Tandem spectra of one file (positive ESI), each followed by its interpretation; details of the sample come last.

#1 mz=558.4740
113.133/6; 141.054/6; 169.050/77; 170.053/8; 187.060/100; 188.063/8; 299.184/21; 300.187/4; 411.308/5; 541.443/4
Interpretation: Likely formula C32H60O6 ([M+NH4]+, ion C32H64NO6+). Class: Fatty Acyls. Eluted at 1046 s.
Assigned peaks: 541.443 C32H61O6+; 299.184 C16H27O5+; 187.060 C8H11O5+; 169.050 C8H9O4+; 141.054 C7H9O3+; 113.133 C8H17+

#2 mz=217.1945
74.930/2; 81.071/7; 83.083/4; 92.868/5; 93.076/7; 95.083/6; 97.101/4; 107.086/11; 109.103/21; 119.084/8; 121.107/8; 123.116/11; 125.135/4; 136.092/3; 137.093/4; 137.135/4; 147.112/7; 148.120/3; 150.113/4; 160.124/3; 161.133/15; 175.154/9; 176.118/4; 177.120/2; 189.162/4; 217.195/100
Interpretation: Composition C16H25+; not identified further. Eluted at 1061 s.
Assigned peaks: 217.195 C16H25+ (precursor); 161.133 C12H17+; 119.084 C9H11+; 109.103 C8H13+; 107.086 C8H11+; 97.101 C7H13+; 81.071 C6H9+

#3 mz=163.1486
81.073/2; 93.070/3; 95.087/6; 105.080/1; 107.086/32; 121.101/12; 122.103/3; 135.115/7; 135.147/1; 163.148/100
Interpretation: Composition C12H19+; not identified further. Eluted at 1078 s.
Assigned peaks: 107.086 C8H11+; 95.087 C7H11+; 93.070 C7H9+

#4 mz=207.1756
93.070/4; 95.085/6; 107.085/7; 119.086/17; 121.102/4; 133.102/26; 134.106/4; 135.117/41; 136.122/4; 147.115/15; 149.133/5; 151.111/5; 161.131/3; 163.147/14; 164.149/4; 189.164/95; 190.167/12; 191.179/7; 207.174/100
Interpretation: Composition C14H23O+; not identified further. Eluted at 1078 s.
Assigned peaks: 207.174 C14H23O+ (precursor); 151.111 C10H15O+; 147.115 C11H15+; 133.102 C10H13+; 119.086 C9H11+; 107.085 C8H11+; 95.085 C7H11+

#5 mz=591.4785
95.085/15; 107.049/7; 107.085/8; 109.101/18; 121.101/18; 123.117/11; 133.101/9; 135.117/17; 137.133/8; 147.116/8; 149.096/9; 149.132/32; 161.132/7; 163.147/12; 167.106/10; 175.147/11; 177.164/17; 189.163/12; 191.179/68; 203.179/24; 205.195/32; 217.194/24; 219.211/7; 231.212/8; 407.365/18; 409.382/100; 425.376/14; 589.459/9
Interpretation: Composition C40H63O3+; not identified further. Another ion of the same compound would help confirm this. Eluted at 1081 s.
Assigned peaks: 425.376 C30H49O+; 409.382 C30H49+; 407.365 C30H47+; 231.212 C17H27+; 219.211 C16H27+; 217.194 C16H25+; 205.195 C15H25+; 175.147 C13H19+; 167.106 C10H15O2+; 161.132 C12H17+; 149.096 C10H13O+; 147.116 C11H15+; 133.101 C10H13+; 109.101 C8H13+; 107.085 C8H11+; 107.049 C7H7O+; 95.085 C7H11+

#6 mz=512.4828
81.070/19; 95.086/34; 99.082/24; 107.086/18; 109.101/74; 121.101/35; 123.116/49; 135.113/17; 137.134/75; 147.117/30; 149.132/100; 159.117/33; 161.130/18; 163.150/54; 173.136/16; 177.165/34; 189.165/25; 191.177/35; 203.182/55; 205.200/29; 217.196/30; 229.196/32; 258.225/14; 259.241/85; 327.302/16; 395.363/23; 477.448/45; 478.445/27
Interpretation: Composition C35H62NO+; not identified further. Eluted at 1082 s.
Assigned peaks: 478.445 C34H56N+; 477.448 C35H57+; 395.363 C29H47+; 327.302 C24H39+; 259.241 C19H31+; 229.196 C17H25+; 217.196 C16H25+; 159.117 C12H15+; 147.117 C11H15+; 109.101 C8H13+; 107.086 C8H11+; 99.082 C6H11O+; 95.086 C7H11+; 81.070 C6H9+

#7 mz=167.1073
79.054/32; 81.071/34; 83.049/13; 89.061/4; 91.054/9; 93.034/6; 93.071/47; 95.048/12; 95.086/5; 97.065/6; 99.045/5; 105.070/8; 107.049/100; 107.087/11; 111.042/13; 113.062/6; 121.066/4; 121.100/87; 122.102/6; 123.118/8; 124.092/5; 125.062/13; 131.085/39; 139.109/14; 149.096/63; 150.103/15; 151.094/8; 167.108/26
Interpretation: Composition C10H15O2+; not identified further. Eluted at 1093 s.
Assigned peaks: 167.108 C10H15O2+ (precursor); 149.096 C10H13O+; 131.085 C10H11+; 107.087 C8H11+; 107.049 C7H7O+; 105.070 C8H9+; 99.045 C5H7O2+; 97.065 C6H9O+; 95.086 C7H11+; 95.048 C6H7O+; 93.071 C7H9+; 93.034 C6H5O+; 91.054 C7H7+; 83.049 C5H7O+; 81.071 C6H9+; 79.054 C6H7+

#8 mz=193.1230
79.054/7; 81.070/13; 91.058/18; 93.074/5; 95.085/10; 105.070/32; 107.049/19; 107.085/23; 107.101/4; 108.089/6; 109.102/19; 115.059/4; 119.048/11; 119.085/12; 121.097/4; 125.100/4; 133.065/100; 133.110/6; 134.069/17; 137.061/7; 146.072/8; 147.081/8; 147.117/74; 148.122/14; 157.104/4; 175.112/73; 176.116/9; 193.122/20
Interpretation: Composition C12H17O2+; not identified further. Eluted at 1107 s.
Assigned peaks: 193.122 C12H17O2+ (precursor); 175.112 C12H15O+; 147.117 C11H15+; 147.081 C10H11O+; 137.061 C8H9O2+; 133.065 C9H9O+; 119.085 C9H11+; 119.048 C8H7O+; 109.102 C8H13+; 107.085 C8H11+; 107.049 C7H7O+; 105.070 C8H9+; 95.085 C7H11+; 81.070 C6H9+; 79.054 C6H7+

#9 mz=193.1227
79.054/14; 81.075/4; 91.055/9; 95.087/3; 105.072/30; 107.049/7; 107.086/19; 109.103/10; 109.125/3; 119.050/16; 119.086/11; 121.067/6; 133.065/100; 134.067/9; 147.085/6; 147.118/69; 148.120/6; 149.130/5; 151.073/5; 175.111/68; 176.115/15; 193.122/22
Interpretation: Composition C12H17O2+; not identified further. Eluted at 1128 s.
Assigned peaks: 193.122 C12H17O2+ (precursor); 175.111 C12H15O+; 147.118 C11H15+; 133.065 C9H9O+; 119.086 C9H11+; 119.050 C8H7O+; 109.103 C8H13+; 107.086 C8H11+; 107.049 C7H7O+; 105.072 C8H9+; 91.055 C7H7+; 79.054 C6H7+

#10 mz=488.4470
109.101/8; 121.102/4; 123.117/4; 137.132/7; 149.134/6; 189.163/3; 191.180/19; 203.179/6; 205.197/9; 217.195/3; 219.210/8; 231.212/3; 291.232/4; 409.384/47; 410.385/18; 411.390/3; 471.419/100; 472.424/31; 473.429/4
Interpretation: Composition C32H58NO2+; not identified further. Eluted at 1130 s.
Assigned peaks: 471.419 C32H55O2+; 409.384 C30H49+; 291.232 C19H31O2+; 219.210 C16H27+; 205.197 C15H25+; 109.101 C8H13+

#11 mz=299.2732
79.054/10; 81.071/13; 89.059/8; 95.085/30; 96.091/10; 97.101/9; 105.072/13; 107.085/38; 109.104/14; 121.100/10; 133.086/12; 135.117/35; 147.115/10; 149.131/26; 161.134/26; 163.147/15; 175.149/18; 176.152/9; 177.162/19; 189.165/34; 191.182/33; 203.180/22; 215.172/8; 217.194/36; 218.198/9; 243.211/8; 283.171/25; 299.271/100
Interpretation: Composition C22H35+; not identified further. Eluted at 1144 s.
Assigned peaks: 299.271 C22H35+ (precursor); 243.211 C18H27+; 217.194 C16H25+; 175.149 C13H19+; 161.134 C12H17+; 147.115 C11H15+; 107.085 C8H11+; 97.101 C7H13+; 95.085 C7H11+; 81.071 C6H9+; 79.054 C6H7+

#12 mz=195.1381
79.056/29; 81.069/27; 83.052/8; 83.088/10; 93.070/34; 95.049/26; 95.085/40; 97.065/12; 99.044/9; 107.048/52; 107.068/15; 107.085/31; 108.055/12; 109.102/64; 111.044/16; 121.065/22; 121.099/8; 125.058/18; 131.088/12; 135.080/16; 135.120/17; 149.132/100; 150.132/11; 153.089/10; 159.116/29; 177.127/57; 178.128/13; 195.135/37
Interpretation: Composition C12H19O2+; not identified further. Eluted at 1162 s.
Assigned peaks: 177.127 C12H17O+; 159.116 C12H15+; 135.080 C9H11O+; 125.058 C7H9O2+; 121.065 C8H9O+; 111.044 C6H7O2+; 109.102 C8H13+; 107.085 C8H11+; 107.048 C7H7O+; 99.044 C5H7O2+; 97.065 C6H9O+; 95.085 C7H11+; 95.049 C6H7O+; 93.070 C7H9+; 81.069 C6H9+

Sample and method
Sample origin: Euphorbia platyclada
Mass spectrometer: Maxis II q-TOF
Preparation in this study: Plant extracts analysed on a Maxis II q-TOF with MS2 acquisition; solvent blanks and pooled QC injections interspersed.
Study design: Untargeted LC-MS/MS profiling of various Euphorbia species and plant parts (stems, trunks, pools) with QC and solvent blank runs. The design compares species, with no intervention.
This injection: material: stem
Study: Various plant parts
Repository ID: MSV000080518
